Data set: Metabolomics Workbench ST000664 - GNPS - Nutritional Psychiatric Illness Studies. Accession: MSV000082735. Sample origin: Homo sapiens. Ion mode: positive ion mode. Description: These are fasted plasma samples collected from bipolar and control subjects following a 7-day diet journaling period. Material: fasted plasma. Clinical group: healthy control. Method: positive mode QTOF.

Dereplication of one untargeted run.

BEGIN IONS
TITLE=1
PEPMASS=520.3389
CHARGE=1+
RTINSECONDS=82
520.3387 100 C26H51NO7P+ (precursor)
518.6746 3
502.3301 35 C26H49NO6P+ (loss of H2O)
443.2568 2
337.2742 4 C21H37O3+
258.1105 3 C8H21NO6P+
184.0735 69 C5H15NO4P+
125.0001 6 C2H6O4P+
104.1079 18 C5H14NO+
86.0977 4 C5H12N+
END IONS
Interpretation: [M+H]+ of LPC 18:2, C26H50NO7P (rule-based lipid annotation).

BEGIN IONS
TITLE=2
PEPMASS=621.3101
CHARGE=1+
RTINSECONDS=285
621.3090 100 C33H51O7P2+ (precursor)
565.2475 40 C29H43O7P2+ (loss of C4H8)
509.1849 61 C25H35O7P2+
453.1231 22 C21H27O7P2+
433.1539 5 C19H31O7P2+
397.0608 5 C17H19O7P2+
335.1780 14
297.1246 2
279.1151 14 C15H20O3P+
271.2060 10 C19H27O+
241.0628 2
223.0525 13 C11H12O3P+
215.1433 4 C15H19O+
END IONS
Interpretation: Ion C33H51O7P2+, likely [M+H]+ of C33H50O7P2; structure open. Estimated probability 0.95.
Candidates for C33H50O7P2 [M+H]+, with the chance of each: CC(C)(C)c1ccc(OP2OCC3(CO2)COP(=O)(Oc2ccc(C(C)(C)C)cc2C(C)(C)C)OC3)c(C(C)(C)C)c1 0.30 | CC(C)(C)c1ccc(OP2(=O)OCC3(CO2)COP(=O)(c2ccc(C(C)(C)C)cc2C(C)(C)C)OC3)c(C(C)(C)C)c1 (in silico) 0.04 | something else 0.66

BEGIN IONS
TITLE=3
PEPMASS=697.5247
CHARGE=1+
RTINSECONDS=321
697.5262 100 C37H75N2NaO6P+ (precursor)
638.4547 34 C34H66NNaO6P+ (loss of C3H9N)
514.4590 19 C32H61NNaO2+
146.9814 2
86.0949 1
END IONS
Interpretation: [M+Na]+ of SM 32:1;O2, C37H75N2O6P. Estimated probability 0.96.

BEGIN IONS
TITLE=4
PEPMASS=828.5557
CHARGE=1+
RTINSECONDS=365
828.5516 100 C46H80NNaO8P+ (precursor)
770.5695 3
769.4757 13 C43H71NaO8P+ (loss of C3H9N)
645.4872 13
629.5490 1
623.5109 1
184.0731 2
146.9817 1 C2H5NaO4P+
END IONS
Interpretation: Ion C46H80NNaO8P+, likely [M+Na]+ of C46H80NO8P; structure open. Estimated probability 0.92.

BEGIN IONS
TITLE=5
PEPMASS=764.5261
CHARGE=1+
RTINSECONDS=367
764.5346 100
706.5366 57
623.5046 75 C41H67O4+
337.2744 5 C21H37O3+
184.0736 15 C5H15NO4P+
END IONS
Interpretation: Level 4: C43H75NO8P+.

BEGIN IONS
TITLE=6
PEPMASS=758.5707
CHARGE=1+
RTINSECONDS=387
758.5648 100 C42H81NO8P+ (precursor)
756.1361 12
575.5016 2 C37H67O4+
502.3291 2 C26H49NO6P+
496.3393 5 C24H51NO7P+
185.1689 2
185.0679 3
184.9621 2
184.8539 4
184.0728 47 C5H15NO4P+
125.0002 5 C2H6O4P+
86.0976 2 C5H12N+
END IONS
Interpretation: Level 3: PC 34:2 | C42H80NO8P | [M+H]+.

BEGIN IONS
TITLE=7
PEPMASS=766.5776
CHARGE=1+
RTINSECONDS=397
766.5715 100 C44H81NO7P+ (precursor)
764.1113 3
731.6057 2
625.5197 20
526.3293 4 C28H49NO6P+
480.3457 2 C24H51NO6P+
339.2895 2 C21H39O3+
184.0730 36 C5H15NO4P+
124.9995 1 C2H6O4P+
END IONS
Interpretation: [M+H]+ of PC O-36:5, C44H80NO7P (rule-based lipid annotation).

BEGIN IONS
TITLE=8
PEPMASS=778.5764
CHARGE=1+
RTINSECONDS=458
778.5742 100 C45H81NO7P+ (precursor)
776.0656 1
743.6255 1
720.5817 6
637.5519 10
579.5316 1
510.2952 1
466.3204 1
420.3242 3
392.2940 10
390.2841 1
387.3252 1
387.2895 19 C25H39O3+
361.2753 1 C23H37O3+
359.2583 3 C23H35O3+
307.3006 1 C21H39O+
294.3144 1
185.0739 1
184.0720 3
END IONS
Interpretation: Ion formula C45H81NO7P+; adduct and structure open. Estimated probability 0.99.

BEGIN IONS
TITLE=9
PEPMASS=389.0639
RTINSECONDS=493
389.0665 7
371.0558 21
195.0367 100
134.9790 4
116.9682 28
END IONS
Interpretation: Unassigned.

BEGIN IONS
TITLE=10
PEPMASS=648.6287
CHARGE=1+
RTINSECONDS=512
648.6283 24 C42H82NO3+ (precursor)
630.6179 100 C42H80NO2+ (loss of H2O)
612.6068 14 C42H78NO+ (loss of 2 H2O)
600.6079 3
282.2797 8 C18H36NO+
264.2690 49 C18H34N+
252.2686 5 C17H34N+
END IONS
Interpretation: Lipid: Cer 18:1;O2/24:1 (C42H81NO3, [M+H]+).

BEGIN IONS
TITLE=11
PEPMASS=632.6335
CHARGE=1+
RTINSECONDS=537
632.6330 100 C42H82NO2+ (precursor)
614.6243 12 C42H80NO+ (loss of H2O)
602.6229 3 C41H80NO+ (loss of CH2O)
282.2791 9 C18H36NO+
264.2691 50 C18H34N+
252.2688 5 C17H34N+
END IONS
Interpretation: Ion formula C42H82NO2+; adduct and structure open. Likely class: Sphingolipids. Estimated probability 1.00.

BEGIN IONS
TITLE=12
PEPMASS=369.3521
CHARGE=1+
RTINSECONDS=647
369.3517 100 C27H45+ (precursor)
287.2730 5 C21H35+ (loss of C6H10)
273.2575 4 C20H33+ (loss of C7H12)
259.2419 6 C19H31+
257.2274 5 C19H29+
243.2113 6 C18H27+
233.2266 4 C17H29+
229.1949 3 C17H25+
219.2110 3 C16H27+
217.1954 3 C16H25+
215.1796 7 C16H23+
203.1796 4 C15H23+
201.1640 4 C15H21+
189.1640 4 C14H21+
175.1481 8 C13H19+
163.1485 3 C12H19+
161.1327 20 C12H17+
159.1167 2 C12H15+
149.1326 7 C11H17+
147.1170 17 C11H15+
135.1173 11 C10H15+
133.1011 5 C10H13+
123.1170 3 C9H15+
121.1015 4 C9H13+
119.0855 5 C9H11+
109.1013 4 C8H13+
95.0865 4 C7H11+
81.0712 4
END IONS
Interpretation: Ion formula C27H45+; adduct and structure open. Estimated probability 1.00.

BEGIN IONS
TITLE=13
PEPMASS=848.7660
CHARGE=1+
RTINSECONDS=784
848.7683 100 C53H102NO6+ (precursor)
831.7301 1
790.6181 1
603.5291 5
577.5193 19 C37H69O4+
575.5024 34 C37H67O4+
563.4995 2
551.5021 11 C35H67O4+
549.4881 27 C35H65O4+
END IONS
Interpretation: Level 3: TG 50:2 | C53H98O6 | [M+NH4]+.
